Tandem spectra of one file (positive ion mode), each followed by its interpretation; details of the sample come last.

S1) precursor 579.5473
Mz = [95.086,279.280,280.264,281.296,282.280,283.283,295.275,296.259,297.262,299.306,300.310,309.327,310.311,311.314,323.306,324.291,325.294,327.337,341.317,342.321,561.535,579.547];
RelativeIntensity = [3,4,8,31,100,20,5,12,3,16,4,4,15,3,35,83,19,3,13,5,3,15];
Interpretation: Likely formula C36H70N2O3 ([M+H]+, ion C36H71N2O3+). Estimated probability 0.84. RT 405 s.
Fragment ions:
  279.280 C18H35N2+
  280.264 C18H34NO+
  281.296 C18H37N2+
  282.280 C18H36NO+
  295.275 C18H35N2O+
  296.259 C18H34NO2+
  299.306 C18H39N2O+
  310.311 C20H40NO+
  323.306 C20H39N2O+
  324.291 C20H38NO2+
  341.317 C20H41N2O2+
  579.547 C36H71N2O3+ precursor
Chance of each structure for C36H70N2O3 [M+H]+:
  CCCCCCCCCCCCCCCC(=O)NCCN(C(C)=O)C(=O)CCCCCCCCCCCCCCC (in silico) 0.13
  CCCCCCCCCCCCCCCC(=O)N(CCNC(C)=O)C(=O)CCCCCCCCCCCCCCC (in silico) 0.03
  none of these 0.84

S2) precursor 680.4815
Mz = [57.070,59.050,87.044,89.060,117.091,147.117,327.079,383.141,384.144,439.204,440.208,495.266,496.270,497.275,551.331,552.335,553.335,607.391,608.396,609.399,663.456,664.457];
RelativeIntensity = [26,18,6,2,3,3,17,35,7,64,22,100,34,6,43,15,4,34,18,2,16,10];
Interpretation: Tris(2,4-di-tert-butylphenyl)phosphate, CC(C)(C)c1ccc(OP(=O)(Oc2ccc(C(C)(C)C)cc2C(C)(C)C)Oc2ccc(C(C)(C)C)cc2C(C)(C)C)c(C(C)(C)C)c1 or a close isomer (C42H63O4P, [M+NH4]+). Estimated probability 0.93. RT 343 s.
Fragment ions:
  57.070 C4H9+
  59.050 C3H7O+
  327.079 C18H16O4P+
  383.141 C22H24O4P+
  439.204 C26H32O4P+
  495.266 C30H40O4P+
  551.331 C34H48O4P+
  607.391 C38H56O4P+ (C4H11N lost)
  663.456 C42H64O4P+ (NH3 lost)
Chance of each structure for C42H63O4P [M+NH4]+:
  Tris(2,4-di-tert-butylphenyl)phosphate, CC(C)(C)c1ccc(OP(=O)(Oc2ccc(C(C)(C)C)cc2C(C)(C)C)Oc2ccc(C(C)(C)C)cc2C(C)(C)C)c(C(C)(C)C)c1 0.42
  none of these 0.58

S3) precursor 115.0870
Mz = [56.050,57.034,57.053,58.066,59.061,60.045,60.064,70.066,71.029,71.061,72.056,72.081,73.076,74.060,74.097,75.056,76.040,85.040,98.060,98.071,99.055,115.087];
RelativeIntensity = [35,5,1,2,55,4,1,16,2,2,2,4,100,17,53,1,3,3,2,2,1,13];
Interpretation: Likely formula C5H10N2O ([M+H]+, ion C5H11N2O+). Estimated probability 0.96. RT 462 s.
Fragment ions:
  56.050 C3H6N+ (C2H5NO lost)
  57.034 C3H5O+ (C2H6N2 lost)
  59.061 C2H7N2+ (C3H4O lost)
  70.066 C4H8N+ (CH3NO lost)
  73.076 C3H9N2+ (C2H2O lost)
  74.060 C3H8NO+ (C2H3N lost)
  115.087 C5H11N2O+ precursor

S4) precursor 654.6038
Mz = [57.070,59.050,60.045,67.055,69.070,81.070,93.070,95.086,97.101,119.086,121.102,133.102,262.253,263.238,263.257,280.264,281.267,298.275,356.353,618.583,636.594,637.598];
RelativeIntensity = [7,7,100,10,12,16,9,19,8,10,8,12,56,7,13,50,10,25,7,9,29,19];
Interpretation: Likely formula C40H79NO5 ([M+H]+, ion C40H80NO5+). Estimated probability 0.97. RT 437 s.
Fragment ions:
  57.070 C4H9+
  59.050 C3H7O+
  60.045 C2H6NO+
  67.055 C5H7+
  69.070 C5H9+
  81.070 C6H9+
  93.070 C7H9+
  95.086 C7H11+
  97.101 C7H13+
  119.086 C9H11+
  121.102 C9H13+
  133.102 C10H13+
  262.253 C18H32N+
  263.238 C18H31O+
  280.264 C18H34NO+
  298.275 C18H36NO2+
  356.353 C22H46NO2+
  618.583 C40H76NO3+ (2 H2O lost)
  636.594 C40H78NO4+ (H2O lost)

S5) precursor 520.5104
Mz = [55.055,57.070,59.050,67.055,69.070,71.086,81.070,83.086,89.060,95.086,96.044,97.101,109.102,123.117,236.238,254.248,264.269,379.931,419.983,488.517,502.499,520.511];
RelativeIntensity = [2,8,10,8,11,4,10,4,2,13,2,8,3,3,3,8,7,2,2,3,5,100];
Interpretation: [M+H-H2O]+ of Cer 34:1;O2, C34H67NO3 (rule-based lipid annotation). Sum composition; the individual chains are not resolved. RT 360 s.
Fragment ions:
  55.055 C4H7+
  57.070 C4H9+
  59.050 C3H7O+
  67.055 C5H7+
  69.070 C5H9+
  71.086 C5H11+
  81.070 C6H9+
  83.086 C6H11+
  95.086 C7H11+
  96.044 C5H6NO+
  97.101 C7H13+
  109.102 C8H13+
  123.117 C9H15+
  236.238 C16H30N+
  254.248 C16H32NO+
  264.269 C18H34N+
  502.499 C34H64NO+ (H2O lost)
  520.511 C34H66NO2+ precursor

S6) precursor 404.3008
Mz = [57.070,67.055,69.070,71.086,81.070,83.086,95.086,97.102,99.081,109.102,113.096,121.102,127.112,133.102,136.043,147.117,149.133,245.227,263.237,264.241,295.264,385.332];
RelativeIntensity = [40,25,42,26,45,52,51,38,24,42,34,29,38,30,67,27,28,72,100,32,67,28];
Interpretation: Likely formula C21H38O6 ([M+NH4]+, ion C21H42NO6+). Estimated probability 0.92. RT 334 s.
Fragment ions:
  57.070 C4H9+
  67.055 C5H7+
  69.070 C5H9+
  71.086 C5H11+
  81.070 C6H9+
  83.086 C6H11+
  95.086 C7H11+
  97.102 C7H13+
  99.081 C6H11O+
  109.102 C8H13+
  113.096 C7H13O+
  121.102 C9H13+
  127.112 C8H15O+
  133.102 C10H13+
  147.117 C11H15+
  149.133 C11H17+
  245.227 C18H29+
  263.237 C18H31O+
  295.264 C19H35O2+

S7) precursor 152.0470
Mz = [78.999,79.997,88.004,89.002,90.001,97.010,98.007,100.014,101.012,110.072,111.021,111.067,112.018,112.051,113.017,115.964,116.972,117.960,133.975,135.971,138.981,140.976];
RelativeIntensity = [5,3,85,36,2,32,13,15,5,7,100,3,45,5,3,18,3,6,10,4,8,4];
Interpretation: Unassigned. RT 437 s.

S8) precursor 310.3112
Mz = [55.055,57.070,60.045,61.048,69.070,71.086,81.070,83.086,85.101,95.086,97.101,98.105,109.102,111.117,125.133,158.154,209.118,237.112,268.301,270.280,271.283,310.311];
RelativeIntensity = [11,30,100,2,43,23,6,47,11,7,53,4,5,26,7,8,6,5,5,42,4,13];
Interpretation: Composition C20H40NO+; not identified further. Estimated probability 1.00. RT 345 s.
Fragment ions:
  55.055 C4H7+
  57.070 C4H9+
  60.045 C2H6NO+
  69.070 C5H9+
  71.086 C5H11+
  81.070 C6H9+
  83.086 C6H11+
  85.101 C6H13+
  95.086 C7H11+
  97.101 C7H13+
  109.102 C8H13+
  111.117 C8H15+
  125.133 C9H17+
  158.154 C9H20NO+
  268.301 C18H38N+ (C2H2O lost)
  270.280 C17H36NO+ (C3H4 lost)
  310.311 C20H40NO+ precursor
Chance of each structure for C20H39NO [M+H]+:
  N-[(Z)-octadec-9-enyl]acetamide, CCCCCCCCC=CCCCCCCCCNC(C)=O 0.30
  none of these 0.70

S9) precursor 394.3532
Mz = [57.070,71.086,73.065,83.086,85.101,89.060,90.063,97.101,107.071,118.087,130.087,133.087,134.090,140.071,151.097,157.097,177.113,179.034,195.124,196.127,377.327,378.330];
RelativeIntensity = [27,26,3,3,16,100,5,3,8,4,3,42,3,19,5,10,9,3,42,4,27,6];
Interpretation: Likely formula C21H44O5 ([M+NH4]+, ion C21H48NO5+). Likely class: Organooxygen compounds. Estimated probability 0.98. RT 337 s.
Fragment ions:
  57.070 C4H9+
  71.086 C5H11+
  85.101 C6H13+
  107.071 C4H11O3+
  151.097 C6H15O4+
  195.124 C8H19O5+
  377.327 C21H45O5+ (NH3 lost)
Chance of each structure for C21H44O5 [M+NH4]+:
  2-[2-[2-(2-tridecoxyethoxy)ethoxy]ethoxy]ethanol, CCCCCCCCCCCCCOCCOCCOCCOCCO 0.30
  2-[2-[2-[2-(11-methyldodecoxy)ethoxy]ethoxy]ethoxy]ethanol, CC(C)CCCCCCCCCCOCCOCCOCCOCCO 0.05
  none of these 0.65

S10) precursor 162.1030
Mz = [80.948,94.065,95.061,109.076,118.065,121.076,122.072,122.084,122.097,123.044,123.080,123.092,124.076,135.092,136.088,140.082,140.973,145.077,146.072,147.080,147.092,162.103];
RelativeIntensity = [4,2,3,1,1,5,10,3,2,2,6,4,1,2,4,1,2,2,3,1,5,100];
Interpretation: Best ion formula, uncertain: C9H12N3+. Estimated probability 0.62. RT 463 s.
Fragment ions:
  94.065 C6H8N+ (C3H4N2 lost)
  95.061 C5H7N2+ (C4H5N lost)
  109.076 C6H9N2+ (C3H3N lost)
  118.065 C8H8N+ (CH4N2 lost)
  121.076 C7H9N2+ (C2H3N lost)
  122.072 C6H8N3+ (C3H4 lost)
  122.084 C7H10N2+•
  122.097 C8H12N+ (CN2 lost)
  123.080 C6H9N3+•
  123.092 C7H11N2+ (C2HN lost)
  135.092 C8H11N2+ (HCN lost)
  136.088 C7H10N3+ (C2H2 lost)
  145.077 C9H9N2+ (NH3 lost)
  146.072 C8H8N3+ (CH4 lost)
  147.080 C8H9N3+•
  162.103 C9H12N3+ precursor

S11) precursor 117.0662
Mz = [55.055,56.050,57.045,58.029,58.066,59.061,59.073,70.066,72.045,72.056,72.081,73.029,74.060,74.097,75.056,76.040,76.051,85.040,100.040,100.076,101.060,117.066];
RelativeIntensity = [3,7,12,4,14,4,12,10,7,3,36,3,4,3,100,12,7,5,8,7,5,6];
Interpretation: Likely formula C4H8N2O2 ([M+H]+, ion C4H9N2O2+). Estimated probability 0.92. RT 442 s.
Fragment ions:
  56.050 C3H6N+ (CH3NO2 lost)
  57.045 C2H5N2+ (C2H4O2 lost)
  58.066 C3H8N+ (CHNO2 lost)
  72.045 C3H6NO+ (CH3NO lost)
  74.060 C3H8NO+ (HNCO lost)
  75.056 C2H7N2O+ (C2H2O lost)
  76.040 C2H6NO2+ (C2H3N lost)
  85.040 C3H5N2O+ (CH4O lost)
  100.040 C4H6NO2+ (NH3 lost)
  117.066 C4H9N2O2+ precursor
Chance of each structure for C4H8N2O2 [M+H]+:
  CC(=O)NNC(C)=O 0.11
  N-Acetylglycinamide, CC(=O)NCC(N)=O 0.04
  none of these 0.85

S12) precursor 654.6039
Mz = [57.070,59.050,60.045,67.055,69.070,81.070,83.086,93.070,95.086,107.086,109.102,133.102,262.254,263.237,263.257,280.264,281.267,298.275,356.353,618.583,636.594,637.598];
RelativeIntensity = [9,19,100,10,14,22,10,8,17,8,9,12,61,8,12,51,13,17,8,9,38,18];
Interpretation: Likely formula C40H79NO5 ([M+H]+, ion C40H80NO5+). Estimated probability 0.97. RT 417 s.
Fragment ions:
  57.070 C4H9+
  59.050 C3H7O+
  60.045 C2H6NO+
  67.055 C5H7+
  69.070 C5H9+
  81.070 C6H9+
  83.086 C6H11+
  93.070 C7H9+
  95.086 C7H11+
  107.086 C8H11+
  109.102 C8H13+
  133.102 C10H13+
  262.254 C18H32N+
  263.237 C18H31O+
  280.264 C18H34NO+
  298.275 C18H36NO2+
  356.353 C22H46NO2+
  618.583 C40H76NO3+ (2 H2O lost)
  636.594 C40H78NO4+ (H2O lost)

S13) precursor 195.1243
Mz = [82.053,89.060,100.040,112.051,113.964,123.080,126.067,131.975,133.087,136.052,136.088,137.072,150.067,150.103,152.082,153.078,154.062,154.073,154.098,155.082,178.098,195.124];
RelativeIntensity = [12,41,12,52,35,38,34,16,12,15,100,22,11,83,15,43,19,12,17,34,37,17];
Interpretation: Composition C9H15N4O+; not identified further. Another ion of the same compound would help confirm this. Estimated probability 0.91. RT 362 s.
Fragment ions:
  112.051 C4H6N3O+ (C5H9N lost)
  123.080 C6H9N3+•
  126.067 C5H8N3O+ (C4H7N lost)
  136.052 C6H6N3O+ (C3H9N lost)
  136.088 C7H10N3+ (C2H5NO lost)
  137.072 C7H9N2O+ (C2H6N2 lost)
  150.067 C7H8N3O+ (C2H7N lost)
  150.103 C8H12N3+ (CH3NO lost)
  152.082 C7H10N3O+ (C2H5N lost)
  153.078 C6H9N4O+ (C3H6 lost)
  154.098 C7H12N3O+ (C2H3N lost)
  178.098 C9H12N3O+ (NH3 lost)
  195.124 C9H15N4O+ precursor

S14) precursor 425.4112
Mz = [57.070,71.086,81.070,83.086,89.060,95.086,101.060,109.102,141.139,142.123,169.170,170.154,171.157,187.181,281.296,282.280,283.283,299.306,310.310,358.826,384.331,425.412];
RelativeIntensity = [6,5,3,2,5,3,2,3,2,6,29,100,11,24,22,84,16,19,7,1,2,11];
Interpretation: Likely formula C26H52N2O2 ([M+H]+, ion C26H53N2O2+). Estimated probability 0.97. RT 361 s.
Fragment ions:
  57.070 C4H9+
  71.086 C5H11+
  142.123 C8H16NO+
  169.170 C10H21N2+
  170.154 C10H20NO+
  187.181 C10H23N2O+
  281.296 C18H37N2+
  282.280 C18H36NO+
  299.306 C18H39N2O+
  310.310 C20H40NO+
  425.412 C26H53N2O2+ precursor
Chance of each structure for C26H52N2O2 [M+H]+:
  CCCCCCCCCCCCCCCC(=O)NCCNC(=O)CCCCCCC (in silico) 0.20
  none of these 0.80

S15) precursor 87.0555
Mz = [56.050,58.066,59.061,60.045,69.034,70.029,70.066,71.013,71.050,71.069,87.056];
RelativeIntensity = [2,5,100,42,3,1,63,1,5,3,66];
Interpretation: Likely formula C3H6N2O ([M+H]+, ion C3H7N2O+). Likely class: Carboxylic acids and derivatives. Estimated probability 0.95. RT 463 s.
Fragment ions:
  59.061 C2H7N2+ (CO lost)
  60.045 C2H6NO+ (HCN lost)
  87.056 C3H7N2O+ precursor
Chance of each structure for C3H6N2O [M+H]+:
  N-methanimidoyl-N-methylformamide, CN(C=N)C=O 0.28
  3-aminoazetidin-2-one, NC1CNC1=O 0.07
  N-(methyliminomethyl)formamide, CN=CNC=O 0.05
  none of these 0.60

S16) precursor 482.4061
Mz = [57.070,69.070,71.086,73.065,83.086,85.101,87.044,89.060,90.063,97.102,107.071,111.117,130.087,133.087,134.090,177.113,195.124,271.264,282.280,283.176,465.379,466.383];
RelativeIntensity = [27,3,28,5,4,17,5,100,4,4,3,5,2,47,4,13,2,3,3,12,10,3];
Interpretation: Likely formula C25H52O7 ([M+NH4]+, ion C25H56NO7+). Estimated probability 1.00. RT 336 s.
Fragment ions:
  57.070 C4H9+
  71.086 C5H11+
  73.065 C4H9O+
  85.101 C6H13+
  87.044 C4H7O2+
  111.117 C8H15+
  283.176 C12H27O7+
  465.379 C25H53O7+ (NH3 lost)
Chance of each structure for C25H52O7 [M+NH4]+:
  CCCCCCCCCCCCCOCCOCCOCCOCCOCCOCCO 0.30
  CC(C)CCCCCCCCCCOCCOCCOCCOCCOCCOCCO 0.11
  none of these 0.59

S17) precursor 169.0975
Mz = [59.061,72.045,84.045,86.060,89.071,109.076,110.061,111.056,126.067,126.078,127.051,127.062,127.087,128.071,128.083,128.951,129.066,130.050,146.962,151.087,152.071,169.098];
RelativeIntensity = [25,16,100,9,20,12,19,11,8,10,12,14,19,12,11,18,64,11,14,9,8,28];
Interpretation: Likely formula C8H12N2O2 ([M+H]+, ion C8H13N2O2+). Estimated probability 0.70. RT 333 s.
Fragment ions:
  59.061 C2H7N2+
  72.045 C3H6NO+ (C5H7NO lost)
  84.045 C4H6NO+ (C4H7NO lost)
  86.060 C4H8NO+ (C4H5NO lost)
  89.071 C3H9N2O+ (C5H4O lost)
  109.076 C6H9N2+ (C2H4O2 lost)
  110.061 C6H8NO+ (C2H5NO lost)
  111.056 C5H7N2O+ (C3H6O lost)
  127.051 C5H7N2O2+ (C3H6 lost)
  127.087 C6H11N2O+ (C2H2O lost)
  128.071 C6H10NO2+ (C2H3N lost)
  129.066 C5H9N2O2+ (C3H4 lost)
  151.087 C8H11N2O+ (H2O lost)
  152.071 C8H10NO2+ (NH3 lost)
  169.098 C8H13N2O2+ precursor

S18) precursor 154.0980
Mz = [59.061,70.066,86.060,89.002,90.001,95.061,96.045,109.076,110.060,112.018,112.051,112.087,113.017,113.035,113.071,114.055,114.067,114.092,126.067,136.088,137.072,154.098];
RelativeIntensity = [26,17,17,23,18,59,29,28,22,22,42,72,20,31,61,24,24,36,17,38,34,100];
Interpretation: Composition C7H12N3O+; not identified further. Estimated probability 1.00. RT 335 s.
Fragment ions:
  59.061 C2H7N2+ (C5H5NO lost)
  70.066 C4H8N+ (C3H4N2O lost)
  86.060 C4H8NO+ (C3H4N2 lost)
  95.061 C5H7N2+ (C2H5NO lost)
  96.045 C5H6NO+ (C2H6N2 lost)
  109.076 C6H9N2+ (CH3NO lost)
  110.060 C6H8NO+ (CH4N2 lost)
  112.051 C4H6N3O+ (C3H6 lost)
  112.087 C5H10N3+ (C2H2O lost)
  113.071 C5H9N2O+ (C2H3N lost)
  114.067 C4H8N3O+ (C3H4 lost)
  114.092 C6H12NO+ (CN2 lost)
  126.067 C5H8N3O+ (C2H4 lost)
  136.088 C7H10N3+ (H2O lost)
  137.072 C7H9N2O+ (NH3 lost)
  154.098 C7H12N3O+ precursor

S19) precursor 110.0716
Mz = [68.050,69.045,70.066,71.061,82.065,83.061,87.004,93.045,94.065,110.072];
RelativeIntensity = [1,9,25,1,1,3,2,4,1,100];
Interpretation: Composition C5H8N3+; not identified further. Estimated probability 1.00. RT 462 s.
Fragment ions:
  68.050 C4H6N+ (CH2N2 lost)
  69.045 C3H5N2+ (C2H3N lost)
  70.066 C4H8N+ (CN2 lost)
  83.061 C4H7N2+ (HCN lost)
  93.045 C5H5N2+ (NH3 lost)
  110.072 C5H8N3+ precursor

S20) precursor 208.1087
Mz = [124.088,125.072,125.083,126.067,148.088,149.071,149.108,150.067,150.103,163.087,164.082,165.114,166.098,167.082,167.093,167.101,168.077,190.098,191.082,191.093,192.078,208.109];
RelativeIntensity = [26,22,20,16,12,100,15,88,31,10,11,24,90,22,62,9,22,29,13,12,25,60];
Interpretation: Composition C10H14N3O2+; not identified further. Estimated probability 0.90. RT 460 s.
Fragment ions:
  124.088 C6H10N3+ (C4H4O2 lost)
  125.072 C6H9N2O+ (C4H5NO lost)
  126.067 C5H8N3O+ (C5H6O lost)
  148.088 C8H10N3+ (C2H4O2 lost)
  149.071 C8H9N2O+ (C2H5NO lost)
  149.108 C9H13N2+ (CHNO2 lost)
  150.067 C7H8N3O+ (C3H6O lost)
  150.103 C8H12N3+ (C2H2O2 lost)
  163.087 C9H11N2O+ (CH3NO lost)
  164.082 C8H10N3O+ (C2H4O lost)
  166.098 C8H12N3O+ (C2H2O lost)
  167.082 C8H11N2O2+ (C2H3N lost)
  168.077 C7H10N3O2+ (C3H4 lost)
  190.098 C10H12N3O+ (H2O lost)
  191.082 C10H11N2O2+ (NH3 lost)
  192.078 C9H10N3O2+ (CH4 lost)
  208.109 C10H14N3O2+ precursor

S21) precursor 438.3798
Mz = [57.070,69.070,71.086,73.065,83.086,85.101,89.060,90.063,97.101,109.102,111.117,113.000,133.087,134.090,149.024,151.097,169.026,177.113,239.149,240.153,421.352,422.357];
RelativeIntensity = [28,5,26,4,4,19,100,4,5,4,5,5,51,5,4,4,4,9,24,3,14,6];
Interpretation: Likely formula C23H48O6 ([M+NH4]+, ion C23H52NO6+). Likely class: Organooxygen compounds. Estimated probability 0.97. RT 337 s.
Fragment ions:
  57.070 C4H9+
  69.070 C5H9+
  71.086 C5H11+
  73.065 C4H9O+
  85.101 C6H13+
  97.101 C7H13+
  109.102 C8H13+
  111.117 C8H15+
  239.149 C10H23O6+
  421.352 C23H49O6+ (NH3 lost)
Chance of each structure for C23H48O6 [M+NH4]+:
  2-[2-[2-[2-(2-tridecoxyethoxy)ethoxy]ethoxy]ethoxy]ethanol, CCCCCCCCCCCCCOCCOCCOCCOCCOCCO 0.30
  none of these 0.70

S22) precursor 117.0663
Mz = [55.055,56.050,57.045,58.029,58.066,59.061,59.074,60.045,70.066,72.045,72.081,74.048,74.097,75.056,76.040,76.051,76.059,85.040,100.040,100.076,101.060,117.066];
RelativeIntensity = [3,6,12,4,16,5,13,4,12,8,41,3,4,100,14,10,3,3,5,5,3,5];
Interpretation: Likely formula C4H8N2O2 ([M+H]+, ion C4H9N2O2+). Estimated probability 0.92. RT 412 s.
Fragment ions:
  56.050 C3H6N+ (CH3NO2 lost)
  57.045 C2H5N2+ (C2H4O2 lost)
  58.029 C2H4NO+ (C2H5NO lost)
  58.066 C3H8N+ (CHNO2 lost)
  59.061 C2H7N2+ (C2H2O2 lost)
  72.045 C3H6NO+ (CH3NO lost)
  75.056 C2H7N2O+ (C2H2O lost)
  76.040 C2H6NO2+ (C2H3N lost)
  100.040 C4H6NO2+ (NH3 lost)
  117.066 C4H9N2O2+ precursor
Chance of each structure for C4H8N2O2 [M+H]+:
  CC(=O)NNC(C)=O 0.11
  N-Acetylglycinamide, CC(=O)NCC(N)=O 0.04
  none of these 0.85

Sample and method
MS platform: Q Exactive
Sample metadata: run type: blank; method: blank injection
Dataset: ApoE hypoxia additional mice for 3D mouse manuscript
